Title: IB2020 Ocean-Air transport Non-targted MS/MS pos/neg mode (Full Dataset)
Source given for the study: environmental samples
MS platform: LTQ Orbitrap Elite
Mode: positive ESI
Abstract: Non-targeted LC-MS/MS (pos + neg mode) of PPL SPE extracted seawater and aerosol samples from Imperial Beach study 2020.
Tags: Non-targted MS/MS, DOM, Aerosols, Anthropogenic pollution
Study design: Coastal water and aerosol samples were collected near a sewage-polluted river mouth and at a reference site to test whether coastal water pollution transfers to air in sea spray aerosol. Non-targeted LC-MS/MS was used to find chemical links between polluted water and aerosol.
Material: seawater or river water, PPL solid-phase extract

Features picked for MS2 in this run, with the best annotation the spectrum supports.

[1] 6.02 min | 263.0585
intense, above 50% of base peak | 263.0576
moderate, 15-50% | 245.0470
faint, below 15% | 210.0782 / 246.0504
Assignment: [M+H]+ of C13H11ClN2O2: Clonixin, Cc1c(Cl)cccc1Nc1ncccc1C(=O)O.
Chance of each structure for C13H11ClN2O2 [M+H]+: Clonixin, Cc1c(Cl)cccc1Nc1ncccc1C(=O)O 0.94; not listed 0.06
Assigned peaks: 245.0470 = C13H10ClN2O+ (H2O lost); 263.0576 = C13H12ClN2O2+ (precursor)

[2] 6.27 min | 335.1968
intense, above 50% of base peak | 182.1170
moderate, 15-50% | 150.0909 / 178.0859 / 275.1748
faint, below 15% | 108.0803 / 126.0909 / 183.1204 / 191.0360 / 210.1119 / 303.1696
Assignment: Ion C18H27N2O4+, likely [M+H]+ of C18H26N2O4; structure open.
Assigned peaks: 108.0803 = C7H10N+; 126.0909 = C7H12NO+; 150.0909 = C9H12NO+; 178.0859 = C10H12NO2+; 182.1170 = C10H16NO2+; 210.1119 = C11H16NO3+; 275.1748 = C16H23N2O2+ (C2H4O2 lost); 303.1696 = C17H23N2O3+ (CH4O lost)

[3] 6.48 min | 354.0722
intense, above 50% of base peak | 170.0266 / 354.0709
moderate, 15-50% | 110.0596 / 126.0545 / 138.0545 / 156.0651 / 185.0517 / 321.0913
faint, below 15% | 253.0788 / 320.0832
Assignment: Tentative: 4'-O-Demethyl pantoprazole sulfide (C15H13F2N3O3S, [M+H]+), COc1c(CSc2nc3ccc(OC(F)F)cc3[nH]2)[nH]ccc1=O, or a close isomer.
Assigned peaks: 110.0596 = C6H8NO+; 126.0545 = C6H8NO2+; 185.0517 = C8H7F2N2O+; 320.0832 = C15H12F2N3O3+ (H2S lost); 321.0913 = C15H13F2N3O3+•; 354.0709 = C15H14F2N3O3S+ (precursor)

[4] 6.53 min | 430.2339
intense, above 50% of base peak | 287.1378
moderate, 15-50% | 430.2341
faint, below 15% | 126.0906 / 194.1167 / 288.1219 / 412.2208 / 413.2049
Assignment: Ion formula C23H32N3O5+; adduct and structure open.
Assigned peaks: 194.1167 = C11H16NO2+; 287.1378 = C16H19N2O3+; 288.1219 = C16H18NO4+; 412.2208 = C23H30N3O4+ (H2O lost); 430.2341 = C23H32N3O5+ (precursor)

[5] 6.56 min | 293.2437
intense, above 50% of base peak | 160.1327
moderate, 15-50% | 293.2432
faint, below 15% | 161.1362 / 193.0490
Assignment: Edetol, CC(O)CN(CCN(CC(C)O)CC(C)O)CC(C)O or a close isomer (C14H32N2O4, [M+H]+). Class: Organonitrogen compounds.
Chance of each structure for C14H32N2O4 [M+H]+: Edetol, CC(O)CN(CCN(CC(C)O)CC(C)O)CC(C)O 0.46; not listed 0.54
Assigned peaks: 160.1327 = C8H18NO2+; 293.2432 = C14H33N2O4+ (precursor)

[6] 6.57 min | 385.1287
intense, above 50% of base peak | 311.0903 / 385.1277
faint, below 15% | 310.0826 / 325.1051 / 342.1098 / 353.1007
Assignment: Ion C21H21O7+, likely [M+H]+ of C21H20O7; structure open.
Assigned peaks: 311.0903 = C18H15O5+ (C3H6O2 lost); 325.1051 = C19H17O5+ (C2H4O2 lost); 353.1007 = C20H17O6+ (CH4O lost); 385.1277 = C21H21O7+ (precursor)

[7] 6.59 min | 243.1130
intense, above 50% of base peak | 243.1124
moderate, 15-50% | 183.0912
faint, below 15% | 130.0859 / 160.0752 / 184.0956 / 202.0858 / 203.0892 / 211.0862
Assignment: Ion formula C14H15N2O2+; adduct and structure open.
Assigned peaks: 160.0752 = C10H10NO+ (C4H5NO lost); 183.0912 = C12H11N2+ (C2H4O2 lost); 202.0858 = C12H12NO2+ (C2H3N lost); 211.0862 = C13H11N2O+ (CH4O lost); 243.1124 = C14H15N2O2+ (precursor)

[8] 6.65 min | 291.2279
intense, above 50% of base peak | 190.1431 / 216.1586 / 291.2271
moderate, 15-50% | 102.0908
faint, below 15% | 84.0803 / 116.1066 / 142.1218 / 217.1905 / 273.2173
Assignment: Ion C14H31N2O4+, likely [M+H]+ of C14H30N2O4; structure open.
Assigned peaks: 102.0908 = C5H12NO+; 190.1431 = C9H20NO3+; 216.1586 = C11H22NO3+ (C3H9NO lost); 291.2271 = C14H31N2O4+ (precursor)

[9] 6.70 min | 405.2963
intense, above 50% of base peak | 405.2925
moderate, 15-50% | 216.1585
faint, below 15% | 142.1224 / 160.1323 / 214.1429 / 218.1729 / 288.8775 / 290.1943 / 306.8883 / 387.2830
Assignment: Ion formula probably C20H41N2O6+.
Assigned peaks: 142.1224 = C8H16NO+; 160.1323 = C8H18NO2+; 214.1429 = C11H20NO3+; 216.1585 = C11H22NO3+; 290.1943 = C14H28NO5+; 387.2830 = C20H39N2O5+ (H2O lost); 405.2925 = C20H41N2O6+ (precursor)

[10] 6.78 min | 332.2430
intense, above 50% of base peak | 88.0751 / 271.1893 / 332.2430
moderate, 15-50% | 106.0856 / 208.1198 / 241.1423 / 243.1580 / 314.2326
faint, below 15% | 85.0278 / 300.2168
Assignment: Ion C17H34NO5+, likely [M+H]+ of C17H33NO5; structure open.
Chance of each structure for C17H33NO5 [M+H]+: O=C(O)CCCCCCCCCCCC(=O)OCCNCCO (in silico) 0.21; not listed 0.79
Assigned peaks: 85.0278 = C4H5O2+; 88.0751 = C4H10NO+; 106.0856 = C4H12NO2+; 243.1580 = C13H23O4+ (C4H11NO lost); 271.1893 = C15H27O4+ (C2H7NO lost); 332.2430 = C17H34NO5+ (precursor)

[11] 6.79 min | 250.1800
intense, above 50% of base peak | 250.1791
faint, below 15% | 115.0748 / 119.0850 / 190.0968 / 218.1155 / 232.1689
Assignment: Ion C15H24NO2+, likely [M+H]+ of C15H23NO2; structure open.
Assigned peaks: 115.0748 = C6H11O2+; 119.0850 = C9H11+; 232.1689 = C15H22NO+ (H2O lost); 250.1791 = C15H24NO2+ (precursor)

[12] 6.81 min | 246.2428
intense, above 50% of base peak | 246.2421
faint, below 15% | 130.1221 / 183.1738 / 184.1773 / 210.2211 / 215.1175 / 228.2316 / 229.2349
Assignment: Ion formula C14H32NO2+; adduct and structure open.
Assigned peaks: 130.1221 = C7H16NO+; 183.1738 = C12H23O+ (C2H9NO lost); 210.2211 = C14H28N+ (2 H2O lost); 228.2316 = C14H30NO+ (H2O lost); 246.2421 = C14H32NO2+ (precursor)

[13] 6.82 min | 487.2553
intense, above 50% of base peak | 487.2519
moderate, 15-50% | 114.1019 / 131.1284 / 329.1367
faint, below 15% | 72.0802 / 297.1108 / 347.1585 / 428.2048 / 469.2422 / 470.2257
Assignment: Ion formula probably C25H35N4O6+.
Assigned peaks: 72.0802 = C4H10N+; 114.1019 = C5H12N3+; 131.1284 = C5H15N4+; 297.1108 = C18H17O4+; 329.1367 = C19H21O5+; 347.1585 = C18H23N2O5+; 428.2048 = C24H30NO6+ (CH5N3 lost); 469.2422 = C25H33N4O5+ (H2O lost); 470.2257 = C25H32N3O6+ (NH3 lost); 487.2519 = C25H35N4O6+ (precursor)

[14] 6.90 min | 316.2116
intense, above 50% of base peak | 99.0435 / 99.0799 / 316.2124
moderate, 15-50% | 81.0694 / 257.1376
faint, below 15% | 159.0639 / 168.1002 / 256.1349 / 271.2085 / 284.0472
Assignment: Ion formula C16H30NO5+; adduct and structure open.
Assigned peaks: 81.0694 = C6H9+; 99.0435 = C5H7O2+; 99.0799 = C6H11O+; 159.0639 = C7H11O4+; 168.1002 = C9H14NO2+; 257.1376 = C13H21O5+ (C3H9N lost); 316.2124 = C16H30NO5+ (precursor)

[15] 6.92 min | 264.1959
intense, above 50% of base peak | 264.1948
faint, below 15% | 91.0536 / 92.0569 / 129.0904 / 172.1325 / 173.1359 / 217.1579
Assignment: Ion C16H26NO2+, likely [M]+ of C16H26NO2; structure open.
Chance of each structure: COC(=O)CCCCC[N+](C)(C)Cc1ccccc1 as [M]+ (in silico) 0.21; methyl 6-[benzyl(ethyl)amino]hexanoate, CCN(CCCCCC(=O)OC)Cc1ccccc1 as [M+H]+ 0.09; not listed 0.70
Assigned peaks: 91.0536 = C7H7+; 129.0904 = C7H13O2+; 172.1325 = C9H18NO2+ (C7H8 lost); 217.1579 = C15H21O+ (CH5NO lost); 264.1948 = C16H26NO2+ (precursor)

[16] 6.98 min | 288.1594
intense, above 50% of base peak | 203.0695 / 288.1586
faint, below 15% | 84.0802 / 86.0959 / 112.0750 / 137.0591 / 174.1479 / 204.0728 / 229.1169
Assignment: Ion formula C17H22NO3+; adduct and structure open.
Assigned peaks: 112.0750 = C6H10NO+; 137.0591 = C8H9O2+; 203.0695 = C12H11O3+ (C5H11N lost); 288.1586 = C17H22NO3+ (precursor)

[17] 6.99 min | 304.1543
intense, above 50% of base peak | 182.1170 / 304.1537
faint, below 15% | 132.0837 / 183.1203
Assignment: Cocaine, C17H21NO4, [M+H]+, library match (level 2). SMILES COC(=O)C1C(OC(=O)c2ccccc2)CC2CCC1N2C.
Assigned peaks: 182.1170 = C10H16NO2+ (piece *C1CC2CCC(C1C(=O)OC)N2C); 304.1537 = C17H22NO4+ (precursor)

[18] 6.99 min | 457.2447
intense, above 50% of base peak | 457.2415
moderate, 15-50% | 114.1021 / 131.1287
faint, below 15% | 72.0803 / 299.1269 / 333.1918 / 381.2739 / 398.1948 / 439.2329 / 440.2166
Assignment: Ion C24H33N4O5+, likely [M+H]+ of C24H32N4O5; structure open.
Assigned peaks: 72.0803 = C4H10N+; 114.1021 = C5H12N3+; 131.1287 = C5H15N4+; 299.1269 = C18H19O4+; 398.1948 = C23H28NO5+ (CH5N3 lost); 439.2329 = C24H31N4O4+ (H2O lost); 440.2166 = C24H30N3O5+ (NH3 lost); 457.2415 = C24H33N4O5+ (precursor)

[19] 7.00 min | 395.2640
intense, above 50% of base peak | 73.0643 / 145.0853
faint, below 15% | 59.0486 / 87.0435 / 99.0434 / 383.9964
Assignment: Ion formula probably C19H39O8+.
Assigned peaks: 73.0643 = C4H9O+; 87.0435 = C4H7O2+; 145.0853 = C7H13O3+

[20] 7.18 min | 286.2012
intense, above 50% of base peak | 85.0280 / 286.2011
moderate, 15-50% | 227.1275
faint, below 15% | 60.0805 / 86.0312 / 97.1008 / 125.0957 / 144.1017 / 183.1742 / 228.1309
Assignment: Ion formula C15H28NO4+; adduct and structure open.
Assigned peaks: 60.0805 = C3H10N+; 85.0280 = C4H5O2+; 97.1008 = C7H13+; 125.0957 = C8H13O+; 144.1017 = C7H14NO2+; 227.1275 = C12H19O4+ (C3H9N lost); 286.2011 = C15H28NO4+ (precursor)

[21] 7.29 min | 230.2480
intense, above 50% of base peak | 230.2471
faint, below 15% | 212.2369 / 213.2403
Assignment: Ion C14H32NO+, likely [M+H]+ of C14H31NO; structure open.
Assigned peaks: 212.2369 = C14H30N+ (H2O lost); 230.2471 = C14H32NO+ (precursor)

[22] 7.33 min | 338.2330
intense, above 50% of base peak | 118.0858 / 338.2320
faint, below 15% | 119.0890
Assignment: Ion C19H32NO4+, likely [M+H]+ of C19H31NO4; structure open. Class: Prenol lipids.
Chance of each structure for C19H31NO4 [M+H]+: C=C1CCCC2(C)CC3OC(=O)C(CNC(C)(CO)CO)C3CC12 0.14; C=C1CCCC2(C)CC3OC(=O)C(CN(CCO)CCO)C3CC12 (in silico) 0.13; not listed 0.73
Assigned peaks: 118.0858 = C5H12NO2+; 338.2320 = C19H32NO4+ (precursor)

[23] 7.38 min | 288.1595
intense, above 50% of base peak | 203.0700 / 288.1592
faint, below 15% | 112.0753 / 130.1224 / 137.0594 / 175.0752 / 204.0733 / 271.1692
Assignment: Ion formula C17H22NO3+; adduct and structure open. Class: Phenols.
Assigned peaks: 112.0753 = C6H10NO+; 137.0594 = C8H9O2+; 203.0700 = C12H11O3+ (C5H11N lost); 288.1592 = C17H22NO3+ (precursor)

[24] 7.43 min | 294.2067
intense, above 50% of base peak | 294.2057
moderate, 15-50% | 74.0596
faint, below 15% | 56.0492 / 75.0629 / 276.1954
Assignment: Ion C17H28NO3+, likely [M+H]+ of C17H27NO3; structure open. Class: Prenol lipids.
Chance of each structure for C17H27NO3 [M+H]+: C=C1CCCC2(C)CC3OC(=O)C(CNCCO)C3CC12 (in silico) 0.16; not listed 0.84
Assigned peaks: 74.0596 = C3H8NO+; 294.2057 = C17H28NO3+ (precursor)

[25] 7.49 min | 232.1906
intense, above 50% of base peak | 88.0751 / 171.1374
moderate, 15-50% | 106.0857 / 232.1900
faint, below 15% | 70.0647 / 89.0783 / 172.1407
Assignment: Level 3: related to the [M+H]+ ion of Lauryl diethanolamide, CCCCCCCCCCCC(=O)N(CCO)CCO, with -C4H8 (-56.0626 Da). 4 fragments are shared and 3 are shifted. So [M+H]+ of C12H25NO3. Suggests C4H8 fewer (shorter chain). The link is tentative.
Assigned peaks: 70.0647 = C4H8N+; 88.0751 = C4H10NO+; 106.0857 = C4H12NO2+; 171.1374 = C10H19O2+ (C2H7NO lost); 232.1900 = C12H26NO3+ (precursor)

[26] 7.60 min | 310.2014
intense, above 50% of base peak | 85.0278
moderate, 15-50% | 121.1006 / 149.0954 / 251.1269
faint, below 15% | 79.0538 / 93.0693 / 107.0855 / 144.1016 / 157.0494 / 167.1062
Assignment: Lipid: CAR 10:3 (C17H27NO4, [M+H]+).
Assigned peaks: 85.0278 = C4H5O2+; 93.0693 = C7H9+; 121.1006 = C9H13+; 144.1016 = C7H14NO2+; 149.0954 = C10H13O+; 167.1062 = C10H15O2+; 251.1269 = C14H19O4+ (C3H9N lost)

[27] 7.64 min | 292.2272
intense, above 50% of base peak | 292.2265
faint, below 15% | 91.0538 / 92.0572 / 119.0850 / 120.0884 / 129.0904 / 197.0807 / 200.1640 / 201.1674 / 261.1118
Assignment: Ion C18H30NO2+, likely [M]+ of C18H30NO2; structure open. Class: Benzene and substituted derivatives.
Chance of each structure for C18H30NO2 [M]+: C[N+](C)(CCCCCCCCC(=O)O)Cc1ccccc1 (in silico) 0.21; not listed 0.79
Assigned peaks: 91.0538 = C7H7+; 119.0850 = C9H11+; 129.0904 = C7H13O2+; 200.1640 = C11H22NO2+ (C7H8 lost); 292.2265 = C18H30NO2+ (precursor)

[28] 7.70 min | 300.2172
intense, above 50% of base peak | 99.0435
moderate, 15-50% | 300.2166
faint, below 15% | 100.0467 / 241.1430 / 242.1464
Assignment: Ion formula C16H30NO4+; adduct and structure open. Class: Fatty Acyls.
Chance of each structure for C16H30NO4 [M]+: [4-carboxy-3-[(E)-oct-2-enoyl]oxybutyl]-trimethylazanium, CCCCCC=CC(=O)OC(CC[N+](C)(C)C)CC(=O)O 0.24; not listed 0.76
Assigned peaks: 99.0435 = C5H7O2+; 241.1430 = C13H21O4+ (C3H9N lost); 300.2166 = C16H30NO4+ (precursor)

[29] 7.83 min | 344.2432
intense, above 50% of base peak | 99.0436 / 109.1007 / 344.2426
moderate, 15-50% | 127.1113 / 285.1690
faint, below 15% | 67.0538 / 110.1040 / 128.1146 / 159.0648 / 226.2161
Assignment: Ion formula C18H34NO5+; adduct and structure open.
Assigned peaks: 67.0538 = C5H7+; 99.0436 = C5H7O2+; 109.1007 = C8H13+; 127.1113 = C8H15O+; 159.0648 = C7H11O4+; 226.2161 = C14H28NO+; 285.1690 = C15H25O5+ (C3H9N lost); 344.2426 = C18H34NO5+ (precursor)

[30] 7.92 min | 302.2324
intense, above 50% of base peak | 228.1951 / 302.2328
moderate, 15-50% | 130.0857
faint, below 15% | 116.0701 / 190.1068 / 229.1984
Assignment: Ion formula C16H32NO4+; adduct and structure open.
Assigned peaks: 116.0701 = C5H10NO2+; 130.0857 = C6H12NO2+; 190.1068 = C8H16NO4+; 228.1951 = C13H26NO2+ (C3H6O2 lost); 302.2328 = C16H32NO4+ (precursor)

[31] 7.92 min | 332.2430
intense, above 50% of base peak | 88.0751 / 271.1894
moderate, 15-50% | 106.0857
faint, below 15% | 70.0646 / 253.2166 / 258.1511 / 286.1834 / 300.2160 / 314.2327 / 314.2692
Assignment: Ion C17H34NO5+, likely [M+H]+ of C17H33NO5; structure open.
Chance of each structure for C17H33NO5 [M+H]+: O=C(O)CCCCCCCCCCCC(=O)OCCNCCO (in silico) 0.21; not listed 0.79
Assigned peaks: 88.0751 = C4H10NO+; 106.0857 = C4H12NO2+; 271.1894 = C15H27O4+ (C2H7NO lost)

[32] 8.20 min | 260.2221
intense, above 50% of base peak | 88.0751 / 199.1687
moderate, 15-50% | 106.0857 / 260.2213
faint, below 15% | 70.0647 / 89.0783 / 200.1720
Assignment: Ion C14H30NO3+, likely [M+H]+ of C14H29NO3; structure open. Class: Fatty Acyls.
Chance of each structure for C14H29NO3 [M+H]+: N,N-bis(2-hydroxyethyl)decanamide, CCCCCCCCCC(=O)N(CCO)CCO 0.30; 2-(2-hydroxyethylamino)ethyl decanoate, CCCCCCCCCC(=O)OCCNCCO 0.09; not listed 0.61
Assigned peaks: 70.0647 = C4H8N+; 88.0751 = C4H10NO+; 106.0857 = C4H12NO2+; 199.1687 = C12H23O2+ (C2H7NO lost); 260.2213 = C14H30NO3+ (precursor)

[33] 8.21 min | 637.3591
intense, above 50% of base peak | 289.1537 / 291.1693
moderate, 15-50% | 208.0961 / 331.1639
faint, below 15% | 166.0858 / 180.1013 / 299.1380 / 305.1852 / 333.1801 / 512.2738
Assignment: Ion C35H49N4O7+, likely [M+H]+ of C35H48N4O7; structure open. Class: Tetrapyrroles and derivatives.
Assigned peaks: 166.0858 = C9H12NO2+; 180.1013 = C10H14NO2+; 208.0961 = C11H14NO3+; 289.1537 = C16H21N2O3+; 291.1693 = C16H23N2O3+; 299.1380 = C17H19N2O3+; 305.1852 = C17H25N2O3+; 331.1639 = C18H23N2O4+; 333.1801 = C18H25N2O4+; 512.2738 = C28H38N3O6+

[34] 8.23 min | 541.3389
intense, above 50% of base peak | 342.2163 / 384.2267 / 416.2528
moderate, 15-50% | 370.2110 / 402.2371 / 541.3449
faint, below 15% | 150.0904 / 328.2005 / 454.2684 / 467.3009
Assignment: Ion C30H45N4O5+, likely [M+H]+ of C30H44N4O5; structure open.
Assigned peaks: 150.0904 = C9H12NO+; 328.2005 = C19H26N3O2+; 342.2163 = C20H28N3O2+; 370.2110 = C21H28N3O3+; 384.2267 = C22H30N3O3+; 402.2371 = C22H32N3O4+; 416.2528 = C23H34N3O4+; 454.2684 = C26H36N3O4+ (C4H9NO lost)

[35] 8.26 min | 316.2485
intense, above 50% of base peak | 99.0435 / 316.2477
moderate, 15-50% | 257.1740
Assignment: Ion formula C17H34NO4+; adduct and structure open.
Assigned peaks: 99.0435 = C5H7O2+; 257.1740 = C14H25O4+ (C3H9N lost); 316.2477 = C17H34NO4+ (precursor)

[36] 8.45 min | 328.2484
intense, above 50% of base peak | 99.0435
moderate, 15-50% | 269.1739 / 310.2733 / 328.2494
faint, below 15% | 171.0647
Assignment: Ion formula C18H34NO4+; adduct and structure open.
Assigned peaks: 99.0435 = C5H7O2+; 269.1739 = C15H25O4+ (C3H9N lost); 328.2494 = C18H34NO4+ (precursor)

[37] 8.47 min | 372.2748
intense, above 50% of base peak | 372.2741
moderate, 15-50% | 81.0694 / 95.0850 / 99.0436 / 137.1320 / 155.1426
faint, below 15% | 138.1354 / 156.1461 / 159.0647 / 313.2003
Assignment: Ion formula C20H38NO5+; adduct and structure open.
Assigned peaks: 81.0694 = C6H9+; 95.0850 = C7H11+; 99.0436 = C5H7O2+; 137.1320 = C10H17+; 155.1426 = C10H19O+; 159.0647 = C7H11O4+; 313.2003 = C17H29O5+ (C3H9N lost); 372.2741 = C20H38NO5+ (precursor)

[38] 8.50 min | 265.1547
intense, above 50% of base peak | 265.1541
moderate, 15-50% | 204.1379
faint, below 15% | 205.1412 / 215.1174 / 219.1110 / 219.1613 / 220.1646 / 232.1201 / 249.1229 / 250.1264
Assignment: Ion formula C14H21N2O3+; adduct and structure open.
Assigned peaks: 204.1379 = C13H18NO+ (CH3NO2 lost); 215.1174 = C13H15N2O+ (CH6O2 lost); 249.1229 = C13H17N2O3+ (CH4 lost); 265.1541 = C14H21N2O3+ (precursor)
